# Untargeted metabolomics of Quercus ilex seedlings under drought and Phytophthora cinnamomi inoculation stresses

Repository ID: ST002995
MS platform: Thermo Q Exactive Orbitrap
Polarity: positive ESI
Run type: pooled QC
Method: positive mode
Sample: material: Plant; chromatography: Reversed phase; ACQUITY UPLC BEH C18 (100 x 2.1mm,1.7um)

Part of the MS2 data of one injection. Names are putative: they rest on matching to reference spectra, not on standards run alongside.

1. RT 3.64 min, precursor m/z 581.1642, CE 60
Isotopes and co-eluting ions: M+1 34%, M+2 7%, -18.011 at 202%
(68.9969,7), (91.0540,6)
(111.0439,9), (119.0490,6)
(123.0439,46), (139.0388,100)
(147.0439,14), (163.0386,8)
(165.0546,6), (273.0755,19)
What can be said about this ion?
The ion is C30H29O12+.
Peak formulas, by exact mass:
273.0755 C15H13O5+
165.0546 C9H9O3+
163.0386 C9H7O3+
147.0439 C9H7O2+
139.0388 C7H7O3+
123.0439 C7H7O2+
119.0490 C8H7O+
111.0439 C6H7O2+
91.0540 C7H7+
68.9969 C3HO2+

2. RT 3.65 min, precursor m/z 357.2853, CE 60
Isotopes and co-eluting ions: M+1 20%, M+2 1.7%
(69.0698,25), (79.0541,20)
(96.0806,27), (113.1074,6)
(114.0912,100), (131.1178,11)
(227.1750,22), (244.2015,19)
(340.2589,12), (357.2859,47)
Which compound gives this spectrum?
Ion C18H37N4O3+, likely [M+H]+ of C18H36N4O3; structure open.
Peak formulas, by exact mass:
357.2859 C18H37N4O3+ precursor
340.2589 C18H34N3O3+
244.2015 C12H26N3O2+
227.1750 C12H23N2O2+
131.1178 C6H15N2O+
114.0912 C6H12NO+
113.1074 C6H13N2+
96.0806 C6H10N+
79.0541 C6H7+
69.0698 C5H9+
Chance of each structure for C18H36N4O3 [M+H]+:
NCCCCCC(=O)NCCCCCC(=O)NCCCCCC(N)=O (in silico), p=21%
other, p=79%

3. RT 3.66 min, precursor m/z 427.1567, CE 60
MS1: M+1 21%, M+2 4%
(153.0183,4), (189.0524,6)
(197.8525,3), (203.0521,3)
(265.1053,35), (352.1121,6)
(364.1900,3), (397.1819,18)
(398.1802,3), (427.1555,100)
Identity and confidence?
Unassigned.

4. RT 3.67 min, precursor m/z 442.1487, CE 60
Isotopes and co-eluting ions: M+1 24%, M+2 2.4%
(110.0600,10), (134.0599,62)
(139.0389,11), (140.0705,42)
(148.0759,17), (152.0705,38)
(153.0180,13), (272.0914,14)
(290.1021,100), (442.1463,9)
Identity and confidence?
Ion C23H24NO8+, likely [M+H]+ of C23H23NO8; structure open. Likely class: Flavonoids.
Peak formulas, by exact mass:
442.1463 C23H24NO8+ precursor
290.1021 C15H16NO5+
272.0914 C15H14NO4+
153.0180 C7H5O4+
152.0705 C8H10NO2+
148.0759 C9H10NO+
140.0705 C7H10NO2+
139.0389 C7H7O3+
134.0599 C8H8NO+
110.0600 C6H8NO+
Chance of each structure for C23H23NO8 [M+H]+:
Cc1ncc(CO)c(Cc2c(O)cc(O)c3c2OC(c2ccc(O)c(O)c2)C(O)C3)c1O (in silico), p=15%
other, p=85%

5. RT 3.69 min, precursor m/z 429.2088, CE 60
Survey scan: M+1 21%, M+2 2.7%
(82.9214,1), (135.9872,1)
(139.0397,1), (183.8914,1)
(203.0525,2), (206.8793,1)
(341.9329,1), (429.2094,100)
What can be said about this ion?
No confident match or formula.

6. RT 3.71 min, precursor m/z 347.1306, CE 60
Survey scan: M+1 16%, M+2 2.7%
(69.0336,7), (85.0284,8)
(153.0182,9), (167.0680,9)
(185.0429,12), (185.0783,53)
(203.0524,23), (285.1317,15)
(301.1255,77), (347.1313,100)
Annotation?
Ion C13H24NaO9+, likely [M+Na]+ of C13H24O9; structure open.
Peak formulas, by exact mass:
347.1313 C13H24NaO9+ precursor
301.1255 C12H22NaO7+
203.0524 C6H12NaO6+
185.0783 C7H14NaO4+
167.0680 C7H12NaO3+
153.0182 C7H5O4+
85.0284 C4H5O2+
69.0336 C4H5O+
Chance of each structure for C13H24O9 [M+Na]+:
O=C(O)C(O)CCCCCOC1OC(CO)C(O)C(O)C1O (in silico), p=11%
other, p=89%

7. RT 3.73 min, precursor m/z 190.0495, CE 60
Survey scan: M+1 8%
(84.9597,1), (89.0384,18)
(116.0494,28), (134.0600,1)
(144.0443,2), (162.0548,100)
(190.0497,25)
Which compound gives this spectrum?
Kynurenic acid, C10H7NO3, [M+H]+, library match (level 2). SMILES O=C(O)c1cc(O)c2ccccc2n1 Stereochemistry is not determined.
Peak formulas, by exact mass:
190.0497 C10H8NO3+ precursor
162.0548 C9H8NO2+
144.0443 C9H6NO+
134.0600 C8H8NO+
116.0494 C8H6N+
89.0384 C7H5+

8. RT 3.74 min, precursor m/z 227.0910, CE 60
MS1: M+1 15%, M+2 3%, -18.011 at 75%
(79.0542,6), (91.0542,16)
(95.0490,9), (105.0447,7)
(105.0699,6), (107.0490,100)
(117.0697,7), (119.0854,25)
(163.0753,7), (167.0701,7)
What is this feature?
Ion C11H15O5+, likely [M+H]+ of C11H14O5; structure open.
Peak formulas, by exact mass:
167.0701 C9H11O3+
163.0753 C10H11O2+
119.0854 C9H11+
117.0697 C9H9+
107.0490 C7H7O+
105.0699 C8H9+
95.0490 C6H7O+
91.0542 C7H7+
79.0542 C6H7+
Chance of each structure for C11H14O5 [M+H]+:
Genipin, COC(=O)C1=COC(O)C2C(CO)=CCC12, p=19%
other, p=81%

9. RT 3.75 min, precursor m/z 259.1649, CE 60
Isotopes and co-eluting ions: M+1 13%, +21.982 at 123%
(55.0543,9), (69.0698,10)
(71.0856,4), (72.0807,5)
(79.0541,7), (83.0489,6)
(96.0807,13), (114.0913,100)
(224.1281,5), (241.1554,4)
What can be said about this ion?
Ion C12H23N2O4+, likely [M+H]+ of C12H22N2O4; structure open.
Peak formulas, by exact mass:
224.1281 C12H18NO3+
114.0913 C6H12NO+
96.0807 C6H10N+
83.0489 C5H7O+
79.0541 C6H7+
72.0807 C4H10N+
71.0856 C5H11+
69.0698 C5H9+
55.0543 C4H7+

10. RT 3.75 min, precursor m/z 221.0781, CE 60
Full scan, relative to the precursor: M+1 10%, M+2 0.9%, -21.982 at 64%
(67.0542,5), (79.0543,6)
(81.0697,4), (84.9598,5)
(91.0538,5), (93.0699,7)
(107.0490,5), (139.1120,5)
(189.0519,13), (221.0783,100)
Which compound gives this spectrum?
Ion C10H14NaO4+, likely [M+Na]+ of C10H14O4; structure open.
Peak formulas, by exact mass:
221.0783 C10H14NaO4+ precursor
189.0519 C9H10NaO3+
107.0490 C7H7O+
93.0699 C7H9+
91.0538 C7H7+
81.0697 C6H9+
79.0543 C6H7+
67.0542 C5H7+

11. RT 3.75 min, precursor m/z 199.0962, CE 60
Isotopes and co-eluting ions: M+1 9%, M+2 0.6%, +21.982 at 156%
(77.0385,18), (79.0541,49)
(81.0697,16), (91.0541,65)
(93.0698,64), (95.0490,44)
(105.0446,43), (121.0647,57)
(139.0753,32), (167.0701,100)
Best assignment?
Ion C10H15O4+, likely [M+H]+ of C10H14O4; structure open.
Peak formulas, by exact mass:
167.0701 C9H11O3+
139.0753 C8H11O2+
121.0647 C8H9O+
95.0490 C6H7O+
93.0698 C7H9+
91.0541 C7H7+
81.0697 C6H9+
79.0541 C6H7+
77.0385 C6H5+

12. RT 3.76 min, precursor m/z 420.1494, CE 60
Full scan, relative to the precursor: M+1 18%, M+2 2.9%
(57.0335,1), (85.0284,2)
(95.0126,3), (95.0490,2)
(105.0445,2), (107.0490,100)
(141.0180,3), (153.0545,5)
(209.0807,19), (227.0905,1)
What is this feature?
Ion C17H26NO11+, likely [M+NH4]+ of C17H22O11; structure open.
Peak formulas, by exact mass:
209.0807 C11H13O4+
153.0545 C8H9O3+
107.0490 C7H7O+

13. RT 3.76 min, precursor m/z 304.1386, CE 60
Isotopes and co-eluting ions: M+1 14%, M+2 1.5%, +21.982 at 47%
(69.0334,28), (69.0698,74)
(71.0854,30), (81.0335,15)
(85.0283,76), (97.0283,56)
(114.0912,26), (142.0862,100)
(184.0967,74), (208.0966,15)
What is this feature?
The ion is C13H22NO7+.
Peak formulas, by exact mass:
208.0966 C11H14NO3+
184.0967 C9H14NO3+
142.0862 C7H12NO2+
114.0912 C6H12NO+
97.0283 C5H5O2+
85.0283 C4H5O2+
81.0335 C5H5O+
71.0854 C5H11+
69.0698 C5H9+
69.0334 C4H5O+

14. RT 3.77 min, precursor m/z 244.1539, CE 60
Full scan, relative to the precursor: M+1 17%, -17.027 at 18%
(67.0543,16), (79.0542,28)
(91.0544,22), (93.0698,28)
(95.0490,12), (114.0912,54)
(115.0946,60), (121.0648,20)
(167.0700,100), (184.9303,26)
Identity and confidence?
The ion is C12H22NO4+.
Peak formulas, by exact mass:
167.0700 C9H11O3+
121.0648 C8H9O+
95.0490 C6H7O+
93.0698 C7H9+
91.0544 C7H7+
79.0542 C6H7+
67.0543 C5H7+

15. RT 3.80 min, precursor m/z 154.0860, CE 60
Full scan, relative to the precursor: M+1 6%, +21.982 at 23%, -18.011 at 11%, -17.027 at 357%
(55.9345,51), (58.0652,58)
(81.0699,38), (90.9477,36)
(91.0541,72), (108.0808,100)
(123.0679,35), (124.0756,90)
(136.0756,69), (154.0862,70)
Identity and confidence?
Ion C8H12NO2+, likely [M+H]+ of C8H11NO2; structure open.
Peak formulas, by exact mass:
154.0862 C8H12NO2+ precursor
136.0756 C8H10NO+
124.0756 C7H10NO+
123.0679 C7H9NO+•
108.0808 C7H10N+
91.0541 C7H7+
81.0699 C6H9+
58.0652 C3H8N+

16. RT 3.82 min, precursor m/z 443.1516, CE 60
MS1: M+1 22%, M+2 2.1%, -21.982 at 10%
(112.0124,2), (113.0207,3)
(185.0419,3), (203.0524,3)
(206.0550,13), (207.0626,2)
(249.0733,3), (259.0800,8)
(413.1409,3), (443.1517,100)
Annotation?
Ion C18H28NaO11+, likely [M+Na]+ of C18H28O11; structure open.
Peak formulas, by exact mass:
443.1517 C18H28NaO11+ precursor
413.1409 C17H26NaO10+
259.0800 C11H15O7+
249.0733 C11H14NaO5+
207.0626 C9H12NaO4+
206.0550 C9H11NaO4+•
203.0524 C6H12NaO6+
185.0419 C6H10NaO5+
113.0207 C3H6NaO3+

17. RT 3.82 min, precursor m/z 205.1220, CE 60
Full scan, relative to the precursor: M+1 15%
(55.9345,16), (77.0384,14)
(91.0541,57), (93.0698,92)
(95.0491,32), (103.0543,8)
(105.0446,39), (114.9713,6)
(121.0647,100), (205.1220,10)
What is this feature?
The ion is C13H17O2+.
Peak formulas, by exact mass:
205.1220 C13H17O2+ precursor
121.0647 C8H9O+
103.0543 C8H7+
95.0491 C6H7O+
93.0698 C7H9+
91.0541 C7H7+
77.0384 C6H5+

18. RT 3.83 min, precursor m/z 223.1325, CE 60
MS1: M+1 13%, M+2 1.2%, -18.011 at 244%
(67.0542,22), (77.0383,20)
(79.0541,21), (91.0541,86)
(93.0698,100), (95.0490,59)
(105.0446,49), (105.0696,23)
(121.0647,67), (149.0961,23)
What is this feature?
The ion is C13H19O3+.
Peak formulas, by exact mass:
149.0961 C10H13O+
121.0647 C8H9O+
105.0696 C8H9+
95.0490 C6H7O+
93.0698 C7H9+
91.0541 C7H7+
79.0541 C6H7+
77.0383 C6H5+
67.0542 C5H7+

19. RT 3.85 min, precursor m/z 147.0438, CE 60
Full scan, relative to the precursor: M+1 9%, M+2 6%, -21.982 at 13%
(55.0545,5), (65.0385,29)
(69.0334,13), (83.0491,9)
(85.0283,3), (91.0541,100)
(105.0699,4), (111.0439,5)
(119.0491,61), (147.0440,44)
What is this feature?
The ion is C9H7O2+.
Peak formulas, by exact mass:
147.0440 C9H7O2+ precursor
119.0491 C8H7O+
91.0541 C7H7+
65.0385 C5H5+

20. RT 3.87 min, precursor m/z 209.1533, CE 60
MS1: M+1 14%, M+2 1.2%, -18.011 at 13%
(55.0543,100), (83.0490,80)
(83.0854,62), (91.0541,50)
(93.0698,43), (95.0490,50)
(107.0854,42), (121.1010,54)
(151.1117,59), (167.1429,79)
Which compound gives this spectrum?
The ion is C13H21O2+.
Peak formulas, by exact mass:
167.1429 C11H19O+
151.1117 C10H15O+
121.1010 C9H13+
107.0854 C8H11+
95.0490 C6H7O+
93.0698 C7H9+
91.0541 C7H7+
83.0854 C6H11+
83.0490 C5H7O+
55.0543 C4H7+
